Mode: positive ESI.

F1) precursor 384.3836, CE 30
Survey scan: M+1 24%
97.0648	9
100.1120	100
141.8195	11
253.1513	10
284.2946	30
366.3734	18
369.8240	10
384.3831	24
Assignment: Ion C24H50NO2+, likely [M+H]+ of C24H49NO2; structure open. It comes off at 6.9 min.
Peak formulas, by exact mass: 97.0648: C6H9O+; 100.1120: C6H14N+; 284.2946: C18H38NO+ loss of C6H12O; 366.3734: C24H48NO+ loss of H2O; 384.3831: C24H50NO2+ (precursor)

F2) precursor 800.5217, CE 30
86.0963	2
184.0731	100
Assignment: Ion C46H75NO8P+, likely [M+H]+ of C46H74NO8P; structure open. It comes off at 6.9 min.
Peak formulas, by exact mass: 184.0731: C5H15NO4P+

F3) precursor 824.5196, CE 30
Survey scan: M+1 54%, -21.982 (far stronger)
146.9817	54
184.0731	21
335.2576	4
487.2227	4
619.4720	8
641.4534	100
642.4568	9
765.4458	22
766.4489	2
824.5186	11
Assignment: Ion C46H76NNaO8P+, likely [M+Na]+ of C46H76NO8P; structure open. It comes off at 6.9 min.
Peak formulas, by exact mass: 146.9817: C2H5NaO4P+; 335.2576: C21H35O3+; 619.4720: C41H63O4+; 765.4458: C43H67NaO8P+ loss of C3H9N; 824.5186: C46H76NNaO8P+ (precursor)

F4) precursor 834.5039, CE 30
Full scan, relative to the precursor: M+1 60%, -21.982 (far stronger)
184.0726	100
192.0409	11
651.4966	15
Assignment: The ion is C47H74NNaO8P+. Likely class: Glycerophospholipids. Another ion of the same compound would help confirm this. It comes off at 6.9 min.

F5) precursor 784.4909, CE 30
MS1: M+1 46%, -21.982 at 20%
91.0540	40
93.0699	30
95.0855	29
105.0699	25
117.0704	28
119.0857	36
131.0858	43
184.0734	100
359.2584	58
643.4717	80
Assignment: The ion is C45H71NO8P+. Likely class: Glycerophospholipids. It comes off at 6.9 min.
Peak formulas, by exact mass: 91.0540: C7H7+; 93.0699: C7H9+; 95.0855: C7H11+; 105.0699: C8H9+; 117.0704: C9H9+; 119.0857: C9H11+; 131.0858: C10H11+; 184.0734: C5H15NO4P+; 359.2584: C23H35O3+; 643.4717: C43H63O4+ loss of C2H8NO4P

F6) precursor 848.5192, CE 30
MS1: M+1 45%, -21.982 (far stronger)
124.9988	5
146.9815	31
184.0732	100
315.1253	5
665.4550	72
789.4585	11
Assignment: The ion is C48H76NNaO8P+. Likely class: Glycerophospholipids. It comes off at 6.9 min.
Peak formulas, by exact mass: 146.9815: C2H5NaO4P+; 665.4550: C45H61O4+ loss of C3H15NNaO4P

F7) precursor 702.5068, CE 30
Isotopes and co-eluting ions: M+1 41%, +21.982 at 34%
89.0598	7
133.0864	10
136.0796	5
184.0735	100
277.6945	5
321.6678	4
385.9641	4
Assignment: Lipid: PC 30:2 (C38H72NO8P, [M+H]+). It comes off at 6.9 min.
Peak formulas, by exact mass: 184.0735: C5H15NO4P+

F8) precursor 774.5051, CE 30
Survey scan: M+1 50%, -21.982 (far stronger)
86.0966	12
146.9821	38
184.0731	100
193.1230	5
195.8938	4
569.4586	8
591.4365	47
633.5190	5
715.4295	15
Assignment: The ion is C42H74NNaO8P+. It comes off at 6.9 min.
Peak formulas, by exact mass: 86.0966: C5H12N+; 146.9821: C2H5NaO4P+; 715.4295: C39H65NaO8P+ loss of C3H9N

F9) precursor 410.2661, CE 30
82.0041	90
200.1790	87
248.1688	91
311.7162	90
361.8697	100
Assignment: No confident match or formula. It comes off at 7.0 min.

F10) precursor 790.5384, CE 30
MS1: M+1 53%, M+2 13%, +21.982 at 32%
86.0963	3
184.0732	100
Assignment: Tentative composition C45H77NO8P+. It comes off at 7.0 min.
Peak formulas, by exact mass: 184.0732: C5H15NO4P+

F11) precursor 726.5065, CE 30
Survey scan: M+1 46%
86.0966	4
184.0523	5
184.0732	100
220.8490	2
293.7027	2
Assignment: Lipid: PC 32:4 (C40H72NO8P, [M+H]+). Sum composition; the individual chains are not resolved. It comes off at 7.0 min.
Peak formulas, by exact mass: 184.0732: C5H15NO4P+

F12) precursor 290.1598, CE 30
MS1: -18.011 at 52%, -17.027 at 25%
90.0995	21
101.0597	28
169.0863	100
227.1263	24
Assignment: The ion is C13H24NO6+. It comes off at 7.0 min.
Peak formulas, by exact mass: 101.0597: C5H9O2+ loss of C8H15NO4; 169.0863: C9H13O3+ loss of C4H11NO3

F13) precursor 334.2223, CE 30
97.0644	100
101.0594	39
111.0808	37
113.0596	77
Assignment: The ion is C16H32NO6+. It comes off at 7.0 min.
Peak formulas, by exact mass: 97.0644: C6H9O+; 101.0594: C5H9O2+; 111.0808: C7H11O+; 113.0596: C6H9O2+

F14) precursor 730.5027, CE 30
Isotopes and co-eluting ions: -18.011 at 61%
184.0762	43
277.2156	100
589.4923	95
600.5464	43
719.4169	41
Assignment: Not annotated. It comes off at 7.0 min.

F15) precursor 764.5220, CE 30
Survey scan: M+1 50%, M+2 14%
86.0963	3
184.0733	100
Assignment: Tentative composition C43H75NO8P+. It comes off at 7.0 min.
Peak formulas, by exact mass: 184.0733: C5H15NO4P+

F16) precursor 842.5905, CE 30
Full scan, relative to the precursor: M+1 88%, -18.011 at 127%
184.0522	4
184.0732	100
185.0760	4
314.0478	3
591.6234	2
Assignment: The ion is C46H85NO10P+. It comes off at 7.0 min.
Peak formulas, by exact mass: 184.0732: C5H15NO4P+

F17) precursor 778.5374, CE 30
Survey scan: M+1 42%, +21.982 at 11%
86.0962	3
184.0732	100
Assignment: Fragments are those of a phosphatidylcholine. Mass fits PC 36:6, C44H76NO8P, as [M+H]+. It comes off at 7.0 min.
Peak formulas, by exact mass: 184.0732: C5H15NO4P+

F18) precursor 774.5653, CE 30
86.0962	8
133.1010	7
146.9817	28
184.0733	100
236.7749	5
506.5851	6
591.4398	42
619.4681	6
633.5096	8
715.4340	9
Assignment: Ion C42H81NO9P+, likely [M+H]+ of C42H80NO9P; structure open. It comes off at 7.0 min.
Peak formulas, by exact mass: 86.0962: C5H12N+; 133.1010: C10H13+; 184.0733: C5H15NO4P+; 619.4681: C34H68O7P+ loss of C8H13NO2; 633.5096: C39H69O6+ loss of C3H12NO3P

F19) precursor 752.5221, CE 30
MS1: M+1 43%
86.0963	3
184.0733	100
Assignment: Lipid PC 34:5 (C42H74NO8P, [M+H]+); chains and positions are not fixed. It comes off at 7.0 min.
Peak formulas, by exact mass: 184.0733: C5H15NO4P+

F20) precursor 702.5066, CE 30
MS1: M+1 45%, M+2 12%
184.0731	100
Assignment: [M+H]+ of PC 30:2, C38H72NO8P (rule-based lipid annotation). It comes off at 7.0 min.
Peak formulas, by exact mass: 184.0731: C5H15NO4P+

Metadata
Sample origin: Caenorhabditis elegans
Instrument: Thermo Orbitrap ID-X Tribrid
Study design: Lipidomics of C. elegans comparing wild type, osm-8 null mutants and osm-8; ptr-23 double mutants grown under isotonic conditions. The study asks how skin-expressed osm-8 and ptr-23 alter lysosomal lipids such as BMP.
Time: day 1 adult
Genotype: wild type
Medium: NGM plates with OP50, 51 mM NaCl
Method: positive mode lipidomics, C18
Material: whole worms (day 1 adults)
Study: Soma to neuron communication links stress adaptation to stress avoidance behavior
